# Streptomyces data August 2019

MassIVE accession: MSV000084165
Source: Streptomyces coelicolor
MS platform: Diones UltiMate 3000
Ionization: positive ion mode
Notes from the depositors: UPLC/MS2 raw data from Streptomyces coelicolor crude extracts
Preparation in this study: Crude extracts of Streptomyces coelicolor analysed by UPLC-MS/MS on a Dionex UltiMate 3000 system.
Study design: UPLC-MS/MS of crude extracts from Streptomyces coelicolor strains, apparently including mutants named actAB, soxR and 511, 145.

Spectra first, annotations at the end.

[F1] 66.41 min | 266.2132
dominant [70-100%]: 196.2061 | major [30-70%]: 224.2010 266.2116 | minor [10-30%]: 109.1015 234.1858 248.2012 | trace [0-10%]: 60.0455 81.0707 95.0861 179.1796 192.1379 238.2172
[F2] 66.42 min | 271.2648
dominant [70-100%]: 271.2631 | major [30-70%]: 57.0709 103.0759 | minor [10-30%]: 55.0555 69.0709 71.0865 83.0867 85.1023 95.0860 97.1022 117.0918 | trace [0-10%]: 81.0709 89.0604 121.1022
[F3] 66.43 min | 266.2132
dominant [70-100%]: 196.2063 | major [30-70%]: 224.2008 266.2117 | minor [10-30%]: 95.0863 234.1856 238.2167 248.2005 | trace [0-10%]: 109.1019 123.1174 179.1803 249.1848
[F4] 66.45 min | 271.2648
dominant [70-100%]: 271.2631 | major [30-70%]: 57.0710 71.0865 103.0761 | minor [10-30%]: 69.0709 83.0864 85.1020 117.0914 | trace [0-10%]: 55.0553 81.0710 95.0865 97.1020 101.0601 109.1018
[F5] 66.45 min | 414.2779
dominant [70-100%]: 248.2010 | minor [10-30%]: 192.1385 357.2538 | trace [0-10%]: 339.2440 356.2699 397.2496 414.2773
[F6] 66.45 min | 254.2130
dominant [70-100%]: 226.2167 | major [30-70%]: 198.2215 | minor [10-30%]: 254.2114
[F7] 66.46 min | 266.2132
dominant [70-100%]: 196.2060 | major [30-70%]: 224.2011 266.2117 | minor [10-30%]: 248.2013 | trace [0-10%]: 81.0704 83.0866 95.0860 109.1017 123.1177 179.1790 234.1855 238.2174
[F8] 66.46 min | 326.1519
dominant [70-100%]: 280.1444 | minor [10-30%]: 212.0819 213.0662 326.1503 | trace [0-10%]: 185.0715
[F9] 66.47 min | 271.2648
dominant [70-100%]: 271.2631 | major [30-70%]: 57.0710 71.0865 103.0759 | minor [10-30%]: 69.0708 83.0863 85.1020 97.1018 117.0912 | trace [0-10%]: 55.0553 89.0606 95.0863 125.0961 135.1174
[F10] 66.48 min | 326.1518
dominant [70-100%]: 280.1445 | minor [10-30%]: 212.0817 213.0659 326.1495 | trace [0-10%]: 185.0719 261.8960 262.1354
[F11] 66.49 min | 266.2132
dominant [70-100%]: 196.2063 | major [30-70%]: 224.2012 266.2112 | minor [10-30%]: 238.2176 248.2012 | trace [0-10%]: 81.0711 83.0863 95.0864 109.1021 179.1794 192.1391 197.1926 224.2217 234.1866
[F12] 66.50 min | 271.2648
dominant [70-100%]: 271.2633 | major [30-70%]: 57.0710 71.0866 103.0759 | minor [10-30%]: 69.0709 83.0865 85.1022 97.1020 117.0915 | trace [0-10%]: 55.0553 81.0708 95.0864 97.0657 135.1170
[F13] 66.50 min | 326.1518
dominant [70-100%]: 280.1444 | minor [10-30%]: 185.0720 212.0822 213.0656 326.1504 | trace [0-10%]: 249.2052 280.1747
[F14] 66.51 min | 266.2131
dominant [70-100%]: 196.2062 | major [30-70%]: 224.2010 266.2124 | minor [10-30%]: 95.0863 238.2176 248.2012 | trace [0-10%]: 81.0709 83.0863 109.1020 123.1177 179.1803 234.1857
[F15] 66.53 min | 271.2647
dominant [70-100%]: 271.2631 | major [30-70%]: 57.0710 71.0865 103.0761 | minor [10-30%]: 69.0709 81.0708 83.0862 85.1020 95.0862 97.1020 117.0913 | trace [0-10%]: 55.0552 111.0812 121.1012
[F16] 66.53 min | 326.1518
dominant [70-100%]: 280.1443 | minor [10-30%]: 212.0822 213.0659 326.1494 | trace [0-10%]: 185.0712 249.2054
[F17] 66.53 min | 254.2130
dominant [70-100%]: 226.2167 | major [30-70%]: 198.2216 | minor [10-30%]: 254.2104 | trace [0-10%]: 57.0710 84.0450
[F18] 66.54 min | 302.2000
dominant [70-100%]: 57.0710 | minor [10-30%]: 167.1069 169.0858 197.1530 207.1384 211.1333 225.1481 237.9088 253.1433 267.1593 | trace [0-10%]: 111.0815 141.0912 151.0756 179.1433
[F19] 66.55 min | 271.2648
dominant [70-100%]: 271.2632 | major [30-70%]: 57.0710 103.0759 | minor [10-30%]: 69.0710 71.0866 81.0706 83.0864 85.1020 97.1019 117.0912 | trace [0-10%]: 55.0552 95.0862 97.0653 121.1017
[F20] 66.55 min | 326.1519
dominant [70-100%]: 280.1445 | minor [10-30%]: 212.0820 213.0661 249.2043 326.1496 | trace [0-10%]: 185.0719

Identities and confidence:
F1 (266.2132): Ion formula C16H28NO2+; adduct and structure open.
Peaks: 266.2116 C16H28NO2+ precursor; 248.2012 C16H26NO+; 238.2172 C15H28NO+; 234.1858 C15H24NO+; 224.2010 C14H26NO+; 196.2061 C13H26N+; 179.1796 C13H23+; 109.1015 C8H13+; 95.0861 C7H11+; 60.0455 C2H6NO+
F2 (271.2648): Likely formula C17H34O2 ([M+H]+, ion C17H35O2+). (p = 0.97).
Peaks: 271.2631 C17H35O2+ precursor; 121.1022 C9H13+; 117.0918 C6H13O2+; 103.0759 C5H11O2+; 97.1022 C7H13+; 95.0860 C7H11+; 85.1023 C6H13+; 83.0867 C6H11+; 81.0709 C6H9+; 71.0865 C5H11+; 69.0709 C5H9+; 57.0709 C4H9+
Candidates for C17H34O2 [M+H]+, with the chance of each: 38% Methyl hexadecanoate, CCCCCCCCCCCCCCCC(=O)OC; 62% something else
F3 (266.2132): Ion formula C16H28NO2+; adduct and structure open. (p = 0.93).
Peaks: 266.2117 C16H28NO2+ precursor; 248.2005 C16H26NO+; 238.2167 C15H28NO+; 234.1856 C15H24NO+; 224.2008 C14H26NO+; 196.2063 C13H26N+; 179.1803 C13H23+; 95.0863 C7H11+
F4 (271.2648): Likely formula C17H34O2 ([M+H]+, ion C17H35O2+).
Peaks: 271.2631 C17H35O2+ precursor; 117.0914 C6H13O2+; 109.1018 C8H13+; 103.0761 C5H11O2+; 101.0601 C5H9O2+; 97.1020 C7H13+; 95.0865 C7H11+; 85.1020 C6H13+; 83.0864 C6H11+; 81.0710 C6H9+; 71.0865 C5H11+; 69.0709 C5H9+; 57.0710 C4H9+; 55.0553 C4H7+
Candidates for C17H34O2 [M+H]+, with the chance of each: 38% Methyl hexadecanoate, CCCCCCCCCCCCCCCC(=O)OC; 62% something else
F5 (414.2779): Likely formula C24H35N3O3 ([M+H]+, ion C24H36N3O3+). (p = 0.78).
Peaks: 414.2773 C24H36N3O3+ precursor; 397.2496 C24H33N2O3+; 357.2538 C22H33N2O2+; 356.2699 C22H34N3O+; 248.2010 C16H26NO+; 192.1385 C12H18NO+
F6 (254.2130): Tentative composition C15H28NO2+.
Peaks: 254.2114 C15H28NO2+ precursor; 226.2167 C14H28NO+; 198.2215 C13H28N+
F7 (266.2132): Ion formula C16H28NO2+; adduct and structure open.
Peaks: 266.2117 C16H28NO2+ precursor; 248.2013 C16H26NO+; 238.2174 C15H28NO+; 234.1855 C15H24NO+; 224.2011 C14H26NO+; 196.2060 C13H26N+; 179.1790 C13H23+; 123.1177 C9H15+; 109.1017 C8H13+; 95.0860 C7H11+
F8 (326.1519): Likely formula C18H19N3O3 ([M+H]+, ion C18H20N3O3+).
Peaks: 326.1503 C18H20N3O3+ precursor; 280.1444 C17H18N3O+; 213.0662 C12H9N2O2+; 212.0819 C12H10N3O+; 185.0715 C11H9N2O+
Candidates for C18H19N3O3 [M+H]+, with the chance of each: 28% CCC(C)C(NC(=O)c1cc2c(cn1)[nH]c1ccccc12)C(=O)O; 5% CC(C)CC(NC(=O)c1cc2c(cn1)[nH]c1ccccc12)C(=O)O; 3% CCC(C)C(NC(=O)c1nccc2c1[nH]c1ccccc12)C(=O)O (in silico); 64% something else
F9 (271.2648): Likely formula C17H34O2 ([M+H]+, ion C17H35O2+). (p = 0.98).
Peaks: 271.2631 C17H35O2+ precursor; 135.1174 C10H15+; 125.0961 C8H13O+; 117.0912 C6H13O2+; 103.0759 C5H11O2+; 97.1018 C7H13+; 95.0863 C7H11+; 85.1020 C6H13+; 83.0863 C6H11+; 71.0865 C5H11+; 69.0708 C5H9+; 57.0710 C4H9+; 55.0553 C4H7+
Candidates for C17H34O2 [M+H]+, with the chance of each: 38% Methyl hexadecanoate, CCCCCCCCCCCCCCCC(=O)OC; 62% something else
F10 (326.1518): Likely formula C18H19N3O3 ([M+H]+, ion C18H20N3O3+). (p = 0.99).
Peaks: 326.1495 C18H20N3O3+ precursor; 280.1445 C17H18N3O+; 213.0659 C12H9N2O2+; 212.0817 C12H10N3O+; 185.0719 C11H9N2O+
Candidates for C18H19N3O3 [M+H]+, with the chance of each: 5% CCC(C)C(NC(=O)c1cc2c(cn1)[nH]c1ccccc12)C(=O)O; 4% CC(C)CC(NC(=O)c1nccc2c1[nH]c1ccccc12)C(=O)O (in silico); 3% CC(C)CC(NC(=O)c1cc2c(cn1)[nH]c1ccccc12)C(=O)O; 88% something else
F11 (266.2132): Ion formula C16H28NO2+; adduct and structure open.
Peaks: 266.2112 C16H28NO2+ precursor; 248.2012 C16H26NO+; 238.2176 C15H28NO+; 234.1866 C15H24NO+; 224.2012 C14H26NO+; 196.2063 C13H26N+; 192.1391 C12H18NO+; 179.1794 C13H23+; 109.1021 C8H13+; 95.0864 C7H11+
F12 (271.2648): Likely formula C17H34O2 ([M+H]+, ion C17H35O2+). Likely class: Fatty Acyls.
Peaks: 271.2633 C17H35O2+ precursor; 135.1170 C10H15+; 117.0915 C6H13O2+; 103.0759 C5H11O2+; 97.1020 C7H13+; 97.0657 C6H9O+; 95.0864 C7H11+; 85.1022 C6H13+; 83.0865 C6H11+; 81.0708 C6H9+; 71.0866 C5H11+; 69.0709 C5H9+; 57.0710 C4H9+; 55.0553 C4H7+
Candidates for C17H34O2 [M+H]+, with the chance of each: 38% Methyl hexadecanoate, CCCCCCCCCCCCCCCC(=O)OC; 62% something else
F13 (326.1518): Likely formula C18H19N3O3 ([M+H]+, ion C18H20N3O3+).
Peaks: 326.1504 C18H20N3O3+ precursor; 280.1444 C17H18N3O+; 213.0656 C12H9N2O2+; 212.0822 C12H10N3O+; 185.0720 C11H9N2O+
Candidates for C18H19N3O3 [M+H]+, with the chance of each: 5% CCC(C)C(NC(=O)c1cc2c(cn1)[nH]c1ccccc12)C(=O)O; 4% CC(C)CC(NC(=O)c1nccc2c1[nH]c1ccccc12)C(=O)O (in silico); 3% CC(C)CC(NC(=O)c1cc2c(cn1)[nH]c1ccccc12)C(=O)O; 88% something else
F14 (266.2131): Ion formula C16H28NO2+; adduct and structure open. (p = 0.93).
Peaks: 266.2124 C16H28NO2+ precursor; 248.2012 C16H26NO+; 238.2176 C15H28NO+; 224.2010 C14H26NO+; 196.2062 C13H26N+; 179.1803 C13H23+; 123.1177 C9H15+; 109.1020 C8H13+; 95.0863 C7H11+
F15 (271.2647): Likely formula C17H34O2 ([M+H]+, ion C17H35O2+). (p = 0.97).
Peaks: 271.2631 C17H35O2+ precursor; 121.1012 C9H13+; 117.0913 C6H13O2+; 111.0812 C7H11O+; 103.0761 C5H11O2+; 97.1020 C7H13+; 95.0862 C7H11+; 85.1020 C6H13+; 83.0862 C6H11+; 81.0708 C6H9+; 71.0865 C5H11+; 69.0709 C5H9+; 57.0710 C4H9+; 55.0552 C4H7+
Candidates for C17H34O2 [M+H]+, with the chance of each: 38% Methyl hexadecanoate, CCCCCCCCCCCCCCCC(=O)OC; 62% something else
F16 (326.1518): Likely formula C18H19N3O3 ([M+H]+, ion C18H20N3O3+).
Peaks: 326.1494 C18H20N3O3+ precursor; 280.1443 C17H18N3O+; 213.0659 C12H9N2O2+; 212.0822 C12H10N3O+; 185.0712 C11H9N2O+
Candidates for C18H19N3O3 [M+H]+, with the chance of each: 28% CCC(C)C(NC(=O)c1cc2c(cn1)[nH]c1ccccc12)C(=O)O; 5% CC(C)CC(NC(=O)c1cc2c(cn1)[nH]c1ccccc12)C(=O)O; 3% CCC(C)C(NC(=O)c1nccc2c1[nH]c1ccccc12)C(=O)O (in silico); 64% something else
F17 (254.2130): Tentative composition C15H28NO2+.
Peaks: 254.2104 C15H28NO2+ precursor; 226.2167 C14H28NO+; 198.2216 C13H28N+; 84.0450 C4H6NO+; 57.0710 C4H9+
F18 (302.2000): Likely formula C15H24O5 ([M+NH4]+, ion C15H28NO5+). (p = 0.98).
Peaks: 267.1593 C15H23O4+; 253.1433 C14H21O4+; 225.1481 C13H21O3+; 211.1333 C12H19O3+; 207.1384 C13H19O2+; 197.1530 C12H21O2+; 179.1433 C12H19O+; 169.0858 C9H13O3+; 167.1069 C10H15O2+; 141.0912 C8H13O2+; 57.0710 C4H9+
F19 (271.2648): Likely formula C17H34O2 ([M+H]+, ion C17H35O2+). (p = 0.98).
Peaks: 271.2632 C17H35O2+ precursor; 121.1017 C9H13+; 117.0912 C6H13O2+; 103.0759 C5H11O2+; 97.1019 C7H13+; 97.0653 C6H9O+; 95.0862 C7H11+; 85.1020 C6H13+; 83.0864 C6H11+; 81.0706 C6H9+; 71.0866 C5H11+; 69.0710 C5H9+; 57.0710 C4H9+; 55.0552 C4H7+
Candidates for C17H34O2 [M+H]+, with the chance of each: 38% Methyl hexadecanoate, CCCCCCCCCCCCCCCC(=O)OC; 62% something else
F20 (326.1519): Likely formula C18H19N3O3 ([M+H]+, ion C18H20N3O3+). (p = 0.98).
Peaks: 326.1496 C18H20N3O3+ precursor; 280.1445 C17H18N3O+; 213.0661 C12H9N2O2+; 212.0820 C12H10N3O+; 185.0719 C11H9N2O+
Candidates for C18H19N3O3 [M+H]+, with the chance of each: 28% CCC(C)C(NC(=O)c1cc2c(cn1)[nH]c1ccccc12)C(=O)O; 5% CC(C)CC(NC(=O)c1cc2c(cn1)[nH]c1ccccc12)C(=O)O; 3% CCC(C)C(NC(=O)c1nccc2c1[nH]c1ccccc12)C(=O)O (in silico); 64% something else
